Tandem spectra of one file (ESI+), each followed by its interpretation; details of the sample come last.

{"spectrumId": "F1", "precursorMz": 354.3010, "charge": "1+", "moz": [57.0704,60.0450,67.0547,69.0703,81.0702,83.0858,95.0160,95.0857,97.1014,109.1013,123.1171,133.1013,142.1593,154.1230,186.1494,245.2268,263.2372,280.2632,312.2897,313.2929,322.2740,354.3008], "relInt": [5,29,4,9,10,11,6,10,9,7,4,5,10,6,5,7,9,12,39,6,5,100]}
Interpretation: Composition C21H40NO3+; not identified further. Class: Fatty Acyls. Estimated probability 1.00. tR 8.3 min.
Fragment ions: 57.0704: C4H9+; 60.0450: C2H6NO+; 67.0547: C5H7+; 69.0703: C5H9+; 81.0702: C6H9+; 83.0858: C6H11+; 95.0857: C7H11+; 97.1014: C7H13+; 109.1013: C8H13+; 123.1171: C9H15+; 133.1013: C10H13+; 142.1593: C9H20N+; 154.1230: C9H16NO+; 186.1494: C10H20NO2+ (C11H20O lost); 245.2268: C18H29+ (C3H11NO3 lost); 263.2372: C18H31O+ (C3H9NO2 lost); 280.2632: C18H34NO+ (C3H6O2 lost); 312.2897: C19H38NO2+ (C2H2O lost); 322.2740: C20H36NO2+ (CH4O lost); 354.3008: C21H40NO3+ (precursor)

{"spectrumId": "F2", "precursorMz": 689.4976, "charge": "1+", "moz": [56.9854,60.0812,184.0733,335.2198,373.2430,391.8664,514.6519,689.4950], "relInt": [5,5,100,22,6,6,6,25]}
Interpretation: No confident match or formula. tR 8.4 min.

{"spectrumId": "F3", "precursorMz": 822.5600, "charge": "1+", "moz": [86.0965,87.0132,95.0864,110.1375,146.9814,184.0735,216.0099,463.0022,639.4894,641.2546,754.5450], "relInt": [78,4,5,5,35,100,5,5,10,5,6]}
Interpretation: Not annotated. tR 8.4 min.

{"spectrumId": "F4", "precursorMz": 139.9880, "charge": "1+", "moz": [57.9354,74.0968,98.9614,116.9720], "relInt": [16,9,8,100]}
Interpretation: No annotation. tR 8.4 min.

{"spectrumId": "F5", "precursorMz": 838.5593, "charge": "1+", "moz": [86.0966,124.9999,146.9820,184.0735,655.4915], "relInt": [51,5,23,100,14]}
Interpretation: Composition C46H81NO10P+; not identified further. Class: Glycerophospholipids. Estimated probability 0.97. tR 8.4 min.
Fragment ions: 86.0966: C5H12N+; 124.9999: C2H6O4P+; 184.0735: C5H15NO4P+

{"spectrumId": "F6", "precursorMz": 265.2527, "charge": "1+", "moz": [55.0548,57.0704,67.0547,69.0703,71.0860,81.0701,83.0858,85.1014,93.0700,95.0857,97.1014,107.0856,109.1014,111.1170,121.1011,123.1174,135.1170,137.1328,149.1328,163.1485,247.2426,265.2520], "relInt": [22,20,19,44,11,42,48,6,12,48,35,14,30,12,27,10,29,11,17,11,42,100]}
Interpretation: C18H34O2, seen as [M+H-H2O]+: FA 18:1. Double-bond position and branching are not determined. tR 8.4 min.
Fragment ions: 55.0548: C4H7+; 57.0704: C4H9+; 67.0547: C5H7+ (C13H26O lost); 69.0703: C5H9+ (C13H24O lost); 71.0860: C5H11+ (C13H22O lost); 81.0701: C6H9+ (C12H24O lost); 83.0858: C6H11+ (C12H22O lost); 85.1014: C6H13+ (C12H20O lost); 93.0700: C7H9+ (C11H24O lost); 95.0857: C7H11+ (C11H22O lost); 97.1014: C7H13+ (C11H20O lost); 107.0856: C8H11+ (C10H22O lost); 109.1014: C8H13+ (C10H20O lost); 111.1170: C8H15+ (C10H18O lost); 121.1011: C9H13+ (C9H20O lost); 123.1174: C9H15+ (C9H18O lost); 135.1170: C10H15+ (C8H18O lost); 137.1328: C10H17+ (C8H16O lost); 149.1328: C11H17+ (C7H16O lost); 163.1485: C12H19+ (C6H14O lost); 247.2426: C18H31+ (H2O lost); 265.2520: C18H33O+ (precursor)

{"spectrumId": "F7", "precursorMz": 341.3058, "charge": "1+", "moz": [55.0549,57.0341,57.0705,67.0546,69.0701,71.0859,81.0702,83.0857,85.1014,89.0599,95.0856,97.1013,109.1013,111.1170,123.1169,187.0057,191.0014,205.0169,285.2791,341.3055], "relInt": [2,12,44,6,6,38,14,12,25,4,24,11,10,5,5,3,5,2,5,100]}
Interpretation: Composition C21H41O3+; not identified further. Class: Glycerolipids. Estimated probability 1.00. tR 8.5 min.
Fragment ions: 55.0549: C4H7+; 57.0341: C3H5O+; 57.0705: C4H9+; 67.0546: C5H7+; 69.0701: C5H9+; 71.0859: C5H11+; 81.0702: C6H9+; 83.0857: C6H11+; 85.1014: C6H13+; 95.0856: C7H11+; 97.1013: C7H13+; 109.1013: C8H13+; 111.1170: C8H15+; 123.1169: C9H15+; 285.2791: C18H37O2+ (C3H4O lost); 341.3055: C21H41O3+ (precursor)

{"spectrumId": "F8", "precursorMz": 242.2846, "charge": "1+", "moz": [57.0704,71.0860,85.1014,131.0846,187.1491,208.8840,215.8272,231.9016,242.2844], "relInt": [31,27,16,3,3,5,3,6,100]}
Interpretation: Composition C16H36N+; not identified further. Class: Organonitrogen compounds. Estimated probability 1.00. tR 8.5 min.
Fragment ions: 57.0704: C4H9+ (C12H27N lost); 71.0860: C5H11+ (C11H25N lost); 85.1014: C6H13+ (C10H23N lost); 242.2844: C16H36N+ (precursor)

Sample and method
Source: Mus musculus
Acquired on: Q Exactive
This injection: method: C18 reverse phase, positive ESI, Q Exactive; material: kidney; sex: female; extract: methanol-water (1:1)
Project: ABX 3D Mouse Plates 17-21
